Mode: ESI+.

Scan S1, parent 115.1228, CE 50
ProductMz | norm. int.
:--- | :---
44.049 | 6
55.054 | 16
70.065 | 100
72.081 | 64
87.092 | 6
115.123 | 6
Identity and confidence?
C6H15N2+; most likely C6H14N2 as [M+H]+. No structure assigned. Retention 427 s.
Fragment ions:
44.049 C2H6N+ (C4H9N lost)
55.054 C4H7+ (C2H8N2 lost)
70.065 C4H8N+ (C2H7N lost)
72.081 C4H10N+ (C2H5N lost)
87.092 C4H11N2+ (C2H4 lost)
115.123 C6H15N2+ (precursor)

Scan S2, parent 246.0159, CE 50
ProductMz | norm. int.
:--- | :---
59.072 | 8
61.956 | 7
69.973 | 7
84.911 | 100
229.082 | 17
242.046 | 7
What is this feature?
No annotation. Retention 450 s.

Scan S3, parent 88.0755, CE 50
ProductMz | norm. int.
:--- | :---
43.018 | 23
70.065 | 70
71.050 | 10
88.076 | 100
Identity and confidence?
C4H10NO+; most likely C4H9NO as [M+H]+. No structure assigned. Retention 431 s.
Ranked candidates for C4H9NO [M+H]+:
3-aminobutan-2-one, CC(=O)C(C)N, p=12%
4-iminobutan-2-ol, CC(O)CC=N, p=3%
other, p=85%
Fragment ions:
43.018 C2H3O+ (C2H7N lost)
70.065 C4H8N+ (H2O lost)
71.050 C4H7O+ (NH3 lost)
88.076 C4H10NO+ (precursor)

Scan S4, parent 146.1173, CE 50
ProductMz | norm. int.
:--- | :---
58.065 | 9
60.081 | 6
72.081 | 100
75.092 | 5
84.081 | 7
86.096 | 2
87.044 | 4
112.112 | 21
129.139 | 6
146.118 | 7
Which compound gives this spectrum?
Ion formula C7H16NO2+; adduct and structure open. Retention 485 s.
Fragment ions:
58.065 C3H8N+ (C4H8O2 lost)
60.081 C3H10N+ (C4H6O2 lost)
72.081 C4H10N+ (C3H6O2 lost)
84.081 C5H10N+ (C2H6O2 lost)
146.118 C7H16NO2+ (precursor)

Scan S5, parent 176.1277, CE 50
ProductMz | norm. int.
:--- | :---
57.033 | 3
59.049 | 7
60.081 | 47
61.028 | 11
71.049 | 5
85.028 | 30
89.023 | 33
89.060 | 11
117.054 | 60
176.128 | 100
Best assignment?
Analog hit: Carnitine | C[N+](C)(C)CC(O)CC(=O)[O-] | [M+H]+ | delta +14.0157 | +CH2. That gives C8H17NO3 ([M+H]+). The link is tentative. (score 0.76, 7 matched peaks). Retention 471 s.
Fragment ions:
57.033 C3H5O+
60.081 C3H10N+
61.028 C2H5O2+
71.049 C4H7O+
85.028 C4H5O2+ (C4H13NO lost)
117.054 C5H9O3+ (C3H9N lost)
176.128 C8H18NO3+ (precursor)

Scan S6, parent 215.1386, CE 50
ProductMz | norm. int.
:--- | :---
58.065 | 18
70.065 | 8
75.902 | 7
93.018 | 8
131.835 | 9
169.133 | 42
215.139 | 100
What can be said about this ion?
Ion formula C10H19N2O3+; adduct and structure open. Retention 445 s.
Fragment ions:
58.065 C3H8N+
70.065 C4H8N+
169.133 C9H17N2O+ (CH2O2 lost)
215.139 C10H19N2O3+ (precursor)

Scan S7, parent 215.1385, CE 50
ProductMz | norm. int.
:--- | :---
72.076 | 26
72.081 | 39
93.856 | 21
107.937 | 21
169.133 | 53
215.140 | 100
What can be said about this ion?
Ion formula C10H19N2O3+; adduct and structure open. Retention 424 s.
Fragment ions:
72.081 C4H10N+
169.133 C9H17N2O+ (CH2O2 lost)
215.140 C10H19N2O3+ (precursor)

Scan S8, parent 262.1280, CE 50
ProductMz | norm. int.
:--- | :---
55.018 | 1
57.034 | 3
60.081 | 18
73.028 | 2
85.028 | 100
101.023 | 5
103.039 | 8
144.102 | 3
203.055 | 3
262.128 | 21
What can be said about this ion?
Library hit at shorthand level: CAR 4:1;O2 | C11H19NO6 | [M+H]+. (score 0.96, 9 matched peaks). Retention 457 s.
Fragment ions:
57.034 C3H5O+
60.081 C3H10N+
73.028 C3H5O2+
85.028 C4H5O2+
101.023 C4H5O3+
103.039 C4H7O3+
144.102 C7H14NO2+
203.055 C8H11O6+ (C3H9N lost)
262.128 C11H20NO6+ (precursor)

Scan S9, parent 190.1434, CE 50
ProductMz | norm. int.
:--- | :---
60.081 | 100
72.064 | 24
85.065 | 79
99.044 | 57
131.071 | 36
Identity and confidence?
Ion formula C9H20NO3+; adduct and structure open. Retention 452 s.
Fragment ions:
60.081 C3H10N+
85.065 C5H9O+
99.044 C5H7O2+ (C4H13NO lost)
131.071 C6H11O3+ (C3H9N lost)

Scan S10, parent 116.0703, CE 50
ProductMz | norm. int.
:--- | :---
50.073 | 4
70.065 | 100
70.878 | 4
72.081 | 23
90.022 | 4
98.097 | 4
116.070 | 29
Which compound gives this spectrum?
Proline, O=C(O)C1CCCN1; C5H9NO2, [M+H]+. No standard was run. Likely class: Carboxylic acids and derivatives. Retention 494 s.
Ranked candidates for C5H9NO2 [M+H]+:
Proline, O=C(O)C1CCCN1, p=95%
other, p=5%
Fragment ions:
70.065 C4H8N+ pyrrolinium (proline/pyrrolidine immonium)
72.081 C4H10N+ (CO2 lost)
116.070 C5H10NO2+ (precursor)

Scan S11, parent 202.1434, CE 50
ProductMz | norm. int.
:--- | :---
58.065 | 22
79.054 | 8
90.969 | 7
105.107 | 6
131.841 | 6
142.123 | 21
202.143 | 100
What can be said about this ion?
Ion formula C10H20NO3+; adduct and structure open. Retention 451 s.
Ranked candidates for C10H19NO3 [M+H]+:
4-hydroxy-2,2,6,6-tetramethylpiperidine-4-carboxylic acid, CC1(C)CC(O)(C(=O)O)CC(C)(C)N1, p=12%
other, p=88%
Fragment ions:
58.065 C3H8N+
79.054 C6H7+
142.123 C8H16NO+ (C2H4O2 lost)
202.143 C10H20NO3+ (precursor)

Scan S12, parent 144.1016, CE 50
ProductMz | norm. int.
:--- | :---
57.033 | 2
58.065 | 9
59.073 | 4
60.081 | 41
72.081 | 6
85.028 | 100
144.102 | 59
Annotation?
Ion formula C7H14NO2+; adduct and structure open. Retention 441 s.
Fragment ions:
58.065 C3H8N+ (C4H6O2 lost)
60.081 C3H10N+ (C4H4O2 lost)
72.081 C4H10N+ (C3H4O2 lost)
85.028 C4H5O2+ (C3H9N lost)
144.102 C7H14NO2+ (precursor)

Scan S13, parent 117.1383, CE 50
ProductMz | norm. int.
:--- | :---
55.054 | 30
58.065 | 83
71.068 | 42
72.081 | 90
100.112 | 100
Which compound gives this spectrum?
C6H17N2+; most likely C6H16N2 as [M+H]+. No structure assigned. Retention 474 s.
Fragment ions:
55.054 C4H7+ (C2H10N2 lost)
58.065 C3H8N+ (C3H9N lost)
72.081 C4H10N+ (C2H7N lost)
100.112 C6H14N+ (NH3 lost)

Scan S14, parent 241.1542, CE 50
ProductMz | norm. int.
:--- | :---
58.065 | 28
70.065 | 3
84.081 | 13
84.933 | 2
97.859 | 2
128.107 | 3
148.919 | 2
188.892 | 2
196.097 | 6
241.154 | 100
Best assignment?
Ion formula C12H21N2O3+; adduct and structure open. Retention 482 s.
Ranked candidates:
N,N-dimethyl-prolyl-proline, C[N+]1(C)CCCC1C(=O)N1CCCC1C(=O)O as [M]+, p=30%
CN(C)CCC=CC(=O)N1CCCC1C(=O)O as [M+H]+ (in silico), p=3%
other, p=67%
Fragment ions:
58.065 C3H8N+
70.065 C4H8N+
84.081 C5H10N+
128.107 C7H14NO+
196.097 C10H14NO3+ (C2H7N lost)
241.154 C12H21N2O3+ (precursor)

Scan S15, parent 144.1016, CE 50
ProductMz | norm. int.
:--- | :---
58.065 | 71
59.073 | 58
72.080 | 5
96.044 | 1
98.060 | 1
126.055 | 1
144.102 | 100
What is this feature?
Ion formula C7H14NO2+; adduct and structure open. Retention 475 s.
Fragment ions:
58.065 C3H8N+ (C4H6O2 lost)
72.080 C4H10N+ (C3H4O2 lost)
144.102 C7H14NO2+ (precursor)

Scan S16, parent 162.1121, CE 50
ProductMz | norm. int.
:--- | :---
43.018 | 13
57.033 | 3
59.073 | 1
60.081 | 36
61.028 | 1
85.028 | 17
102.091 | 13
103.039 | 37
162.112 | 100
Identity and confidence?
Ion formula C7H16NO3+; adduct and structure open. Retention 449 s.
Fragment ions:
43.018 C2H3O+
57.033 C3H5O+
60.081 C3H10N+
85.028 C4H5O2+ (C3H11NO lost)
102.091 C5H12NO+ (C2H4O2 lost)
103.039 C4H7O3+ (C3H9N lost)
162.112 C7H16NO3+ (precursor)

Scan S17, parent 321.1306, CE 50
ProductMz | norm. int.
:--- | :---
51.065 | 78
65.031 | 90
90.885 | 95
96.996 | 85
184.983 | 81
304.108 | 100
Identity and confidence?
Unknown. Retention 467 s.

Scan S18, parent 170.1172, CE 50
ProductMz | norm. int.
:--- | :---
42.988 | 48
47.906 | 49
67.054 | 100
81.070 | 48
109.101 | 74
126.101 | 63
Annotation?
Ion formula C9H16NO2+; adduct and structure open. Retention 434 s.
Fragment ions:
67.054 C5H7+
81.070 C6H9+ (C3H7NO2 lost)
109.101 C8H13+ (CH3NO2 lost)

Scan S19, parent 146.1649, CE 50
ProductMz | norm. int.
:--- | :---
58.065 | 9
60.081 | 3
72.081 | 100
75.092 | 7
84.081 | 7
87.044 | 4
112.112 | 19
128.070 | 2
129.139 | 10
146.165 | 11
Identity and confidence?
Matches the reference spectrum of spermidine. Formula C7H19N3, ion [M+H]+, structure NCCCCNCCCN. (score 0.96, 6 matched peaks). Retention 477 s.
Fragment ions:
58.065 C3H8N+ (C4H12N2 lost)
72.081 C4H10N+ (piece *CCCCN)
75.092 C3H11N2+ (C4H9N lost)
129.139 C7H17N2+ (NH3 lost)
146.165 C7H20N3+ (precursor)

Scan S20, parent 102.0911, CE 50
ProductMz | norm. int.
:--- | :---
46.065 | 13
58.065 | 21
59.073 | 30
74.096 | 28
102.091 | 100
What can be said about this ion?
Ion formula C5H12NO+; adduct and structure open. Possibly formed in the source. Retention 449 s.
Fragment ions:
46.065 C2H8N+ (C3H4O lost)
58.065 C3H8N+ (C2H4O lost)
74.096 C4H12N+ (CO lost)
102.091 C5H12NO+ (precursor)

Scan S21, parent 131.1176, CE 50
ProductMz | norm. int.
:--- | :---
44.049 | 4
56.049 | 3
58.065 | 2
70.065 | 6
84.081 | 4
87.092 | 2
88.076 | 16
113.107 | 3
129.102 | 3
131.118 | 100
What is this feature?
[M+H]+ of 1-Piperazineethanol (C6H14N2O); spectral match. OCCN1CCNCC1. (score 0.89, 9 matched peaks). Retention 464 s.
Fragment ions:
44.049 C2H6N+ (C4H9NO lost)
56.049 C3H6N+ (C3H9NO lost)
58.065 C3H8N+ (C3H7NO lost)
70.065 C4H8N+ (C2H7NO lost)
84.081 C5H10N+ (CH5NO lost)
88.076 C4H10NO+ (C2H5N lost)
113.107 C6H13N2+ (H2O lost)
131.118 C6H15N2O+ (precursor)

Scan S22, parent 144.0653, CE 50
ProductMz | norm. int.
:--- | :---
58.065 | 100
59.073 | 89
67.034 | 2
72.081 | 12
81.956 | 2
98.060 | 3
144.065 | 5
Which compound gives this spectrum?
Ion formula C6H10NO3+; adduct and structure open. Retention 479 s.
Fragment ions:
58.065 C3H8N+ (C3H2O3 lost)
72.081 C4H10N+ (C2O3 lost)
144.065 C6H10NO3+ (precursor)

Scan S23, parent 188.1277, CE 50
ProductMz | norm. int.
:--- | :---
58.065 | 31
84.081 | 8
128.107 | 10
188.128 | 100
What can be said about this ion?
Ion formula C9H18NO3+; adduct and structure open. Retention 431 s.
Ranked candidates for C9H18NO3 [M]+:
CC(=O)OC1CC[N+](C)(C)CCO1 (in silico), p=14%
other, p=86%
Fragment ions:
58.065 C3H8N+
84.081 C5H10N+
128.107 C7H14NO+ (C2H4O2 lost)
188.128 C9H18NO3+ (precursor)

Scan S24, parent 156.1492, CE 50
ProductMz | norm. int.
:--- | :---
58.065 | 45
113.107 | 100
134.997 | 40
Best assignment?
C8H18N3+; most likely C8H17N3 as [M+H]+. No structure assigned. Retention 484 s.
Ranked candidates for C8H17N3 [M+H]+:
1-Ethyl-3-(3-dimethylaminopropyl)carbodiimide, CCN=C=NCCCN(C)C, p=39%
other, p=61%
Fragment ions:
58.065 C3H8N+ (C5H10N2 lost)
113.107 C6H13N2+ (C2H5N lost)

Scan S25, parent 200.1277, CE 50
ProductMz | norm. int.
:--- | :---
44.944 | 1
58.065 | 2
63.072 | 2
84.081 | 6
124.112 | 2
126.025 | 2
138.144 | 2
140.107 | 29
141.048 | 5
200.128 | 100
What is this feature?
Ion formula C10H18NO3+; adduct and structure open. Retention 425 s.
Fragment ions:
58.065 C3H8N+
84.081 C5H10N+
124.112 C8H14N+ (C2H4O3 lost)
140.107 C8H14NO+ (C2H4O2 lost)
200.128 C10H18NO3+ (precursor)

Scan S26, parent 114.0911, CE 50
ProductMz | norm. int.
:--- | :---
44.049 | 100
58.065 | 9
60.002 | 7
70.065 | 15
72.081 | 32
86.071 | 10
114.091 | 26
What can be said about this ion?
Ion formula C6H12NO+; adduct and structure open. Retention 441 s.
Fragment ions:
44.049 C2H6N+ (C4H6O lost)
58.065 C3H8N+ (C3H4O lost)
70.065 C4H8N+ (C2H4O lost)
72.081 C4H10N+ (C2H2O lost)
114.091 C6H12NO+ (precursor)

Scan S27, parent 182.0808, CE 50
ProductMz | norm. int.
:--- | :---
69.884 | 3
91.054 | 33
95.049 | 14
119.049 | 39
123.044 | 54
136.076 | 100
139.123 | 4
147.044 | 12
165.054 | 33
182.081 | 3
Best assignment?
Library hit: Tyrosine; C9H11NO3; [M+H]+; C(=O)(O)C(N)Cc1ccc(O)cc1. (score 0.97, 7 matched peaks). Retention 453 s.
Fragment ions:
91.054 C7H7+ (C2H5NO3 lost)
95.049 C6H7O+ (C3H5NO2 lost)
119.049 C8H7O+ (CH5NO2 lost)
123.044 C7H7O2+ (C2H5NO lost)
136.076 C8H10NO+ (CH2O2 lost)
147.044 C9H7O2+ (H2O + NH3 lost)
165.054 C9H9O3+ (NH3 lost)
182.081 C9H12NO3+ (precursor)

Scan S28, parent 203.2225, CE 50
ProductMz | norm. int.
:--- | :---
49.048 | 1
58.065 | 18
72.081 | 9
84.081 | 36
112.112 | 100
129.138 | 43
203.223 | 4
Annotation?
Putatively Spermine (C10H26N4, [M+H]+): NCCCNCCCCNCCCN. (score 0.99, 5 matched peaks). Retention 473 s.
Fragment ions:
58.065 C3H8N+
72.081 C4H10N+
84.081 C5H10N+
129.138 C7H17N2+ (piece *CCCCNCCCN)
203.223 C10H27N4+ (precursor)

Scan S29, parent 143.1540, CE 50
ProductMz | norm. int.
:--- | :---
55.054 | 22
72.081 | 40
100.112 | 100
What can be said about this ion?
Ion formula C8H19N2+; adduct and structure open. Retention 494 s.
Fragment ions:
55.054 C4H7+ (C4H12N2 lost)
72.081 C4H10N+ (C4H9N lost)
100.112 C6H14N+ (C2H5N lost)

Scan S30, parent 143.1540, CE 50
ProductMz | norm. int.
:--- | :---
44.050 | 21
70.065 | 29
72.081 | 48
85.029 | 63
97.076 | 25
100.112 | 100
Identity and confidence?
Ion formula C8H19N2+; adduct and structure open. Retention 440 s.
Fragment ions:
44.050 C2H6N+ (C6H13N lost)
70.065 C4H8N+ (C4H11N lost)
72.081 C4H10N+ (C4H9N lost)
100.112 C6H14N+ (C2H5N lost)

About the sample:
Source: Homo sapiens (uninfected)
Mass spectrometer: Thermo Orbitrap Exploris 240
Material: red blood cells
Time: 12 h
Dose: 41 µM
Health: uninfected
Sample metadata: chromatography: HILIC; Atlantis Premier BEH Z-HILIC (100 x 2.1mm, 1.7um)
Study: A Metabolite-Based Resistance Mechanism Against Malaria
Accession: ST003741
